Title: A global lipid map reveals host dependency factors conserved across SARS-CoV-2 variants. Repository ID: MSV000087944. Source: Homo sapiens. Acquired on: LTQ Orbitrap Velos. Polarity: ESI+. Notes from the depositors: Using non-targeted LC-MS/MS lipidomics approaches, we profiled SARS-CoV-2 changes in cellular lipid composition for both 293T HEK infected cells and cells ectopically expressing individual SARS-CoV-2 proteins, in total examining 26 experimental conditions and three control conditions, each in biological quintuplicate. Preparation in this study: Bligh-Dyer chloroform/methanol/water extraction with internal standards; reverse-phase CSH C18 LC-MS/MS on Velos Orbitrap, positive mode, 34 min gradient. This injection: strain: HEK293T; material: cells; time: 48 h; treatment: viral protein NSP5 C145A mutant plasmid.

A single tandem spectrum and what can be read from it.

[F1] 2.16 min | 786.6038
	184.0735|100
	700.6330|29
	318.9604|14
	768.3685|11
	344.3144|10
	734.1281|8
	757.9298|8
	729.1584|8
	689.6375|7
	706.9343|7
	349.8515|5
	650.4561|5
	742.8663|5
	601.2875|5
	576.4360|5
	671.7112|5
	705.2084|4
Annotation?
[M+H]+ of PC 36:2, C44H84NO8P (rule-based lipid annotation). Only the total of carbons and double bonds is known.
Assigned peaks: 184.0735 C5H15NO4P+
